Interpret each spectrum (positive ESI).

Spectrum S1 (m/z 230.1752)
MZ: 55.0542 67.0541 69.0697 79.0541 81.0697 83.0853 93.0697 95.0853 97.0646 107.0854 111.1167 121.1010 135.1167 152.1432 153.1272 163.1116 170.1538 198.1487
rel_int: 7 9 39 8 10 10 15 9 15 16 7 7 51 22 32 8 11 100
ion: [C4H7+] [C5H7+] [C5H9+] [C6H7+] [C6H9+] [C6H11+] [C7H9+] [C7H11+] [C6H9O+] [C8H11+] [C8H15+] [C9H13+] [C10H15+] [C10H18N+] [C10H17O+] [C11H15O+] [C10H20NO+] [C11H20NO2+]
Best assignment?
Likely formula C12H23NO3 ([M+H]+, ion C12H24NO3+). Likely class: Fatty Acyls. It comes off at 425 s.

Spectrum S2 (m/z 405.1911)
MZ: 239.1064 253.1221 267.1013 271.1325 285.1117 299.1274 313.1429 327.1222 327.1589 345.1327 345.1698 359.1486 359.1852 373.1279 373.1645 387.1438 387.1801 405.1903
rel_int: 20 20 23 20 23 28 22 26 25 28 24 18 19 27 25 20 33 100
ion: [C16H15O2+] [C17H17O2+] - [C17H19O3+] [C17H17O4+] [C18H19O4+] [C19H21O4+] [C19H19O5+] [C20H23O4+] [C19H21O6+] [C20H25O5+] [C20H23O6+] [C21H27O5+] - [C21H25O6+] - [C22H27O6+] [precursor]
Annotation?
Composition C22H29O7+; not identified further. It comes off at 415 s.

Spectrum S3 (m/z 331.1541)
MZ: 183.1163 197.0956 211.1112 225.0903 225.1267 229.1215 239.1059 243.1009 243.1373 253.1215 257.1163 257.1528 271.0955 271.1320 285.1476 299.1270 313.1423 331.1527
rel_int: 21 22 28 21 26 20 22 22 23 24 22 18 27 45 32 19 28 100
ion: [C14H15+] [C14H13O+] [C15H15O+] [C15H13O2+] [C16H17O+] [C15H17O2+] [C16H15O2+] [C15H15O3+] [C16H19O2+] [C17H17O2+] [C16H17O3+] [C17H21O2+] [C16H15O4+] [C17H19O3+] [C18H21O3+] [C18H19O4+] [C19H21O4+] [precursor]
Best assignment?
Composition C19H23O5+; not identified further. It comes off at 421 s.

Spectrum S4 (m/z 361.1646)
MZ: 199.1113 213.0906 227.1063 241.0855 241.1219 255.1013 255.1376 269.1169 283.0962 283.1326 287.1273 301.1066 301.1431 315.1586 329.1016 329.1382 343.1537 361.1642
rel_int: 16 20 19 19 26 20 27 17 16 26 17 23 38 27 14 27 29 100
ion: [C14H15O+] [C14H13O2+] [C15H15O2+] [C15H13O3+] [C16H17O2+] [C16H15O3+] [C17H19O2+] [C17H17O3+] [C17H15O4+] [C18H19O3+] [C17H19O4+] [C17H17O5+] [C18H21O4+] [C19H23O4+] - [C19H21O5+] [C20H23O5+] [precursor]
Annotation?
Composition C20H25O6+; not identified further. It comes off at 416 s.

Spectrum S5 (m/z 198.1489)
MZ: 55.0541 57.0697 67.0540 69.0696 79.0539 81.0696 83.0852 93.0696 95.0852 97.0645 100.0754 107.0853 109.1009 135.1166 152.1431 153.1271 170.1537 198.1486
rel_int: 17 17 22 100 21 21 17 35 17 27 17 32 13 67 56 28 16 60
ion: [C4H7+] [C4H9+] [C5H7+] [C5H9+] [C6H7+] [C6H9+] [C6H11+] [C7H9+] [C7H11+] [C6H9O+] [C5H10NO+] [C8H11+] [C8H13+] [C10H15+] [C10H18N+] [C10H17O+] [C10H20NO+] [precursor]
Identity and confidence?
Composition C11H20NO2+; not identified further. It comes off at 425 s.

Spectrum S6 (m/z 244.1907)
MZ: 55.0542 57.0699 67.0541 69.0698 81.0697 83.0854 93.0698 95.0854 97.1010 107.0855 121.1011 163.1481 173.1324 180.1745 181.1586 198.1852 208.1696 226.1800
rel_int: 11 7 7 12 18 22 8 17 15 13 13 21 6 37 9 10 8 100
ion: [C4H7+] [C4H9+] [C5H7+] [C5H9+] [C6H9+] [C6H11+] [C7H9+] [C7H11+] [C7H13+] [C8H11+] [C9H13+] [C12H19+] [C13H17+] [C12H22N+] [C12H21O+] [C12H24NO+] [C13H22NO+] [C13H24NO2+]
Which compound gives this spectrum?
Likely formula C13H25NO3 ([M+H]+, ion C13H26NO3+). Likely class: Fatty Acyls. It comes off at 416 s.
Ranked candidates for C13H25NO3 [M+H]+: 13-amino-13-oxotridecanoic acid, NC(=O)CCCCCCCCCCCC(=O)O (in silico), p=21%; not listed, p=79%

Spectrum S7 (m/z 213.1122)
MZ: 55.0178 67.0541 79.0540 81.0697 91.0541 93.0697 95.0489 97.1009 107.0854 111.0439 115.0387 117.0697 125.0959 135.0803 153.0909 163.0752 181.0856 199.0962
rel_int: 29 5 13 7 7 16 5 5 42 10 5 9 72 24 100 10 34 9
ion: [C3H3O+] - [C6H7+] [C6H9+] [C7H7+] [C7H9+] [C6H7O+] [C7H13+] [C8H11+] - - - [C8H13O+] [C9H11O+] [C9H13O2+] [C10H11O2+] [C10H13O3+] [C10H15O4+]
Identity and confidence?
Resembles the [M+H-H2O]+ spectrum of Genipin (COC(=O)C1=COC(O)C2C(CO)=CCC12, m/z 209.0808); the precursor differs by +H4. Ion formula C11H17O4+. The formula is firmer than the structure. It comes off at 426 s.

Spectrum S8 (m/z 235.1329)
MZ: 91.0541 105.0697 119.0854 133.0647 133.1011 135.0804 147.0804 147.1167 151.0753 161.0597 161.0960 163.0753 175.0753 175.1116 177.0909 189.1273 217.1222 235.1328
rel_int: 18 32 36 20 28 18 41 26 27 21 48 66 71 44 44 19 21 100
ion: [C7H7+] [C8H9+] [C9H11+] [C9H9O+] [C10H13+] [C9H11O+] [C10H11O+] [C11H15+] [C9H11O2+] [C10H9O2+] [C11H13O+] [C10H11O2+] [C11H11O2+] [C12H15O+] [C11H13O2+] [C13H17O+] [C14H17O2+] [precursor]
What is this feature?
Composition C14H19O3+; not identified further. It comes off at 422 s.

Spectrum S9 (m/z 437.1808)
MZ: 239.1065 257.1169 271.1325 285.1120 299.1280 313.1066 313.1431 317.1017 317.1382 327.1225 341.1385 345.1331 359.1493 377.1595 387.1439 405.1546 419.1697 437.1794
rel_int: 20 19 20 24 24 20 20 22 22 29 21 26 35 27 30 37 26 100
ion: [C16H15O2+] [C16H17O3+] [C17H19O3+] [C17H17O4+] [C18H19O4+] - [C19H21O4+] [C17H17O6+] [C18H21O5+] [C19H19O5+] [C20H21O5+] [C19H21O6+] [C20H23O6+] [C20H25O7+] [C21H23O7+] [C21H25O8+] [C22H27O8+] [precursor]
Identity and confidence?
Likely formula C22H28O9 ([M+H]+, ion C22H29O9+). It comes off at 417 s.

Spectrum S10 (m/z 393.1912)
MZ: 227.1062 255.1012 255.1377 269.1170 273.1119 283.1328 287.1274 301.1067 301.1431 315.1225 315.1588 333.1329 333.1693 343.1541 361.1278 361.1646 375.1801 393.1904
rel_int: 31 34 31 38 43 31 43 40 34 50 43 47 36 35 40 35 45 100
ion: [C15H15O2+] - [C17H19O2+] - [C16H17O4+] [C18H19O3+] [C17H19O4+] - [C18H21O4+] [C18H19O5+] [C19H23O4+] [C18H21O6+] [C19H25O5+] [C20H23O5+] - [C20H25O6+] [C21H27O6+] [precursor]
What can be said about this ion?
Composition C21H29O7+; not identified further. It comes off at 423 s.

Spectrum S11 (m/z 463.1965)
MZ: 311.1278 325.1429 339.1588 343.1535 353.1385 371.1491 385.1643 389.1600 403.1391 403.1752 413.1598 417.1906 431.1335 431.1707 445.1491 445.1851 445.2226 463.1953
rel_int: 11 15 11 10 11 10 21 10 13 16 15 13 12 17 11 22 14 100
ion: [C19H19O4+] [C20H21O4+] [C21H23O4+] [C20H23O5+] [C21H21O5+] [C21H23O6+] [C22H25O6+] [C21H25O7+] [C21H23O8+] [C22H27O7+] [C23H25O7+] [C23H29O7+] - - - [C24H29O8+] - [precursor]
What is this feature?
Composition C24H31O9+; not identified further. It comes off at 425 s.

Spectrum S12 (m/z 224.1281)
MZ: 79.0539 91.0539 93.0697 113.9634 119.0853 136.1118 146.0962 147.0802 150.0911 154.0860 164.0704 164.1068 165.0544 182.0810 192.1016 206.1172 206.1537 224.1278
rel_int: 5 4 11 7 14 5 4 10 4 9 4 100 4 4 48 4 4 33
ion: [C6H7+] [C7H7+] [C7H9+] - [C9H11+] [C9H14N+] [C10H12N+] [C10H11O+] [C9H12NO+] [C8H12NO2+] - [C10H14NO+] [C9H9O3+] - [C11H14NO2+] - - [precursor]
What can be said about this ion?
Composition C12H18NO3+; not identified further. It comes off at 414 s.

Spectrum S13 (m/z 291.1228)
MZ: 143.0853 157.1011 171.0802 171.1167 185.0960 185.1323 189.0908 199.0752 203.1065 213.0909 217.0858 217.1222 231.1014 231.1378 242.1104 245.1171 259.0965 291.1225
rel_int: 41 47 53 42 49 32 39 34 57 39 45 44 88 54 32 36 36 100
ion: [C11H11+] [C12H13+] [C12H11O+] [C13H15+] [C13H13O+] [C14H17+] [C12H13O2+] [C13H11O2+] [C13H15O2+] [C14H13O2+] [C13H13O3+] [C14H17O2+] [C14H15O3+] - - [C15H17O3+] [C15H15O4+] [precursor]
Identity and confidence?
Composition C16H19O5+; not identified further. It comes off at 419 s.

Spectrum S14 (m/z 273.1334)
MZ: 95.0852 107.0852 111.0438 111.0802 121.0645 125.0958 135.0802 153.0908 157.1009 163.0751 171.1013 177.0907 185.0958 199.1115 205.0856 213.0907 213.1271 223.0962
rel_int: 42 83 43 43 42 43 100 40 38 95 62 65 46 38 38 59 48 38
ion: [C7H11+] [C8H11+] [C6H7O2+] [C7H11O+] [C8H9O+] [C8H13O+] [C9H11O+] [C9H13O2+] [C12H13+] [C10H11O2+] [C9H15O3+] [C11H13O2+] - - [C12H13O3+] - - [C12H15O4+]
Which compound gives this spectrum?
Likely formula C13H20O6 ([M+H]+, ion C13H21O6+). It comes off at 420 s.

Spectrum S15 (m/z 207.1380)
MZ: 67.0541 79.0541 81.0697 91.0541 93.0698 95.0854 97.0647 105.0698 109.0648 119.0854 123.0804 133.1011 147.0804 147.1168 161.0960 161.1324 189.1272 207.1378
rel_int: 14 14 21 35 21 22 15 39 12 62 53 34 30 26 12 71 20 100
ion: [C5H7+] [C6H7+] [C6H9+] [C7H7+] [C7H9+] [C7H11+] [C6H9O+] [C8H9+] [C7H9O+] [C9H11+] [C8H11O+] [C10H13+] [C10H11O+] [C11H15+] [C11H13O+] [C12H17+] [C13H17O+] [precursor]
Which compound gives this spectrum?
Composition C13H19O2+; not identified further. It comes off at 422 s.

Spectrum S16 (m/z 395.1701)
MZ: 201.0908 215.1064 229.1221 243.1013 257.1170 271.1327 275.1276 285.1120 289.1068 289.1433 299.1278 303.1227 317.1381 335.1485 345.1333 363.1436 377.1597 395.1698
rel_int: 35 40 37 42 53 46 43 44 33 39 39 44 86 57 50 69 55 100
ion: [C13H13O2+] [C14H15O2+] [C15H17O2+] [C15H15O3+] [C16H17O3+] [C17H19O3+] [C16H19O4+] [C17H17O4+] [C16H17O5+] [C17H21O4+] [C18H19O4+] [C17H19O5+] [C18H21O5+] [C18H23O6+] [C19H21O6+] [C19H23O7+] [C20H25O7+] [precursor]
Annotation?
Likely formula C20H26O8 ([M+H]+, ion C20H27O8+). It comes off at 416 s.

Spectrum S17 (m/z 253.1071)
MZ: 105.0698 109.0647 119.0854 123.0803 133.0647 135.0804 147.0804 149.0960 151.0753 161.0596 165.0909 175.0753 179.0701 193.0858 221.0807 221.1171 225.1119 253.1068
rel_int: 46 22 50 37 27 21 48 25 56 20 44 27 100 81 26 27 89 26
ion: [C8H9+] [C7H9O+] [C9H11+] [C8H11O+] [C9H9O+] [C9H11O+] [C10H11O+] [C10H13O+] [C9H11O2+] [C10H9O2+] [C10H13O2+] [C11H11O2+] [C10H11O3+] [C11H13O3+] [C12H13O4+] - [C12H17O4+] [precursor]
What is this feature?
Composition C13H17O5+; not identified further. It comes off at 421 s.

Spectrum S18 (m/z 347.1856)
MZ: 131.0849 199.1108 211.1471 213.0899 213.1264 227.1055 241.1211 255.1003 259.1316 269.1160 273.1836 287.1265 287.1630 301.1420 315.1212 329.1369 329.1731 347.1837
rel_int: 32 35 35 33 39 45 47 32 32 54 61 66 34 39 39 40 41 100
ion: [C10H11+] [C14H15O+] [C16H19+] [C14H13O2+] [C15H17O+] [C15H15O2+] [C16H17O2+] - [C16H19O3+] [C17H17O3+] [C18H25O2+] [C17H19O4+] [C18H23O3+] - - - - [precursor]
Annotation?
Composition C20H27O5+; not identified further. It comes off at 421 s.

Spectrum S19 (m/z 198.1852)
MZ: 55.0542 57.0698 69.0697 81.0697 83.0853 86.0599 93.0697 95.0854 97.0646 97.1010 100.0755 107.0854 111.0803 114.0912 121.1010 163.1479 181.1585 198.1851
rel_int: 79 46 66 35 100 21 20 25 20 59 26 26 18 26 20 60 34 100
ion: [C4H7+] [C4H9+] [C5H9+] [C6H9+] [C6H11+] [C4H8NO+] [C7H9+] [C7H11+] [C6H9O+] [C7H13+] [C5H10NO+] [C8H11+] [C7H11O+] [C6H12NO+] [C9H13+] [C12H19+] [C12H21O+] [precursor]
Best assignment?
Composition C12H24NO+; not identified further. Likely class: Fatty Acyls. It comes off at 417 s.

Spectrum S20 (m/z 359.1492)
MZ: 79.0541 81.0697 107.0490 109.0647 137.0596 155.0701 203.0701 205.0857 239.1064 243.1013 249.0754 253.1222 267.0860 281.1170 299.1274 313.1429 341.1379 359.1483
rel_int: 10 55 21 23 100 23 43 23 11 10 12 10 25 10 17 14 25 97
ion: [C6H7+] [C6H9+] [C7H7O+] [C7H9O+] [C8H9O2+] [C8H11O3+] [C12H11O3+] [C12H13O3+] [C16H15O2+] [C15H15O3+] [C13H13O5+] [C17H17O2+] [C13H15O6+] [C18H17O3+] [C18H19O4+] [C19H21O4+] [C20H21O5+] [precursor]
Best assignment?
Composition C20H23O6+; not identified further. It comes off at 426 s.

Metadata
MS platform: Orbitrap Fusion Lumos
Preparation in this study: Solid-phase extracted (PPL) marine DOM and algal extracts, reversed-phase LC-MS/MS in positive mode on Orbitrap Fusion Lumos.
Material: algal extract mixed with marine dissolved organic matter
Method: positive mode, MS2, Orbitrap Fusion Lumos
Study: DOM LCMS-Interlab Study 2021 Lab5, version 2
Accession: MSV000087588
